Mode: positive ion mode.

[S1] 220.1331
88.0399 -> 1
91.0547 -> 2
117.0702 -> 12 C9H9+
125.0599 -> 1
128.0708 -> 2
138.1279 -> 1
143.0704 -> 1
143.0856 -> 5 C11H11+ loss of C2H7NO2
157.0862 -> 1
160.1121 -> 100 C11H14N+ loss of C2H4O2
188.1069 -> 2
202.1228 -> 3
220.1332 -> 73 C13H18NO2+ (precursor)
What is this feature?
The ion is C13H18NO2+. (p = 0.99). Observed at 3.7 min.
Ranked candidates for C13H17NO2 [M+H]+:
- methyl (2S,5R)-5-benzylpyrrolidine-2-carboxylate, COC(=O)C1CCC(Cc2ccccc2)N1: 0.30
- methyl 6-phenylpiperidine-2-carboxylate, COC(=O)C1CCCC(c2ccccc2)N1: 0.03
- none of these: 0.67

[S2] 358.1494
187.1116 -> 15 C13H15O+
189.0909 -> 14 C12H13O2+
203.1068 -> 15 C13H15O2+
217.0863 -> 16 C13H13O3+
231.1017 -> 32 C14H15O3+
233.1174 -> 13 C14H17O3+
235.0963 -> 14 C13H15O4+
249.1120 -> 27 C14H17O4+
259.0969 -> 35 C15H15O4+ loss of CH9NO4
259.1330 -> 17
261.1125 -> 12 C15H17O4+ loss of CH7NO4
263.0914 -> 13 C14H15O5+ loss of C2H9NO3
277.1074 -> 59 C15H17O5+ loss of CH7NO3
277.1432 -> 16
287.0916 -> 19 C16H15O5+ loss of H9NO3
287.1276 -> 13
295.1177 -> 53 C15H19O6+ loss of CH5NO2
305.1022 -> 54 C16H17O6+ loss of 2 H2O + NH3
305.1386 -> 26
323.1128 -> 100 C16H19O7+ loss of H2O + NH3
323.1494 -> 32
341.1225 -> 65
What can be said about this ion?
C16H24NO8+; most likely C16H20O8 as [M+NH4]+. No structure assigned. (p = 0.97). Observed at 3.7 min.

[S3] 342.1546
80.0501 -> 100
83.0497 -> 21 C5H7O+
98.0605 -> 59
111.0443 -> 22 C6H7O2+
116.0709 -> 20
125.0599 -> 20 C7H9O2+
158.0818 -> 21 C7H12NO3+
160.0754 -> 25 C10H10NO+
215.1064 -> 25 C14H15O2+
233.1168 -> 25
243.1019 -> 30 C15H15O3+ loss of CH9NO4
256.1907 -> 60
261.1123 -> 60 C15H17O4+ loss of CH7NO3
274.2016 -> 32
279.1230 -> 46 C15H19O5+ loss of CH5NO2
282.1334 -> 84 C14H20NO5+ loss of C2H4O2
289.1073 -> 52 C16H17O5+ loss of 2 H2O + NH3
307.1179 -> 97 C16H19O6+ loss of H2O + NH3
324.1092 -> 22
324.1443 -> 28 C16H22NO6+ loss of H2O
325.1290 -> 84 C16H21O7+ loss of NH3
342.1583 -> 38 C16H24NO7+ (precursor)
Best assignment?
The ion is C16H24NO7+. (p = 1.00). Observed at 3.8 min.

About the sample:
Source given for the study: environmental samples
Mass spectrometer: Q Exactive
Preparation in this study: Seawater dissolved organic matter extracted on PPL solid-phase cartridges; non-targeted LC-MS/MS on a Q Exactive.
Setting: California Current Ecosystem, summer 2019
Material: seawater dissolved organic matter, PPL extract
Extract: PPL solid-phase extraction
Study: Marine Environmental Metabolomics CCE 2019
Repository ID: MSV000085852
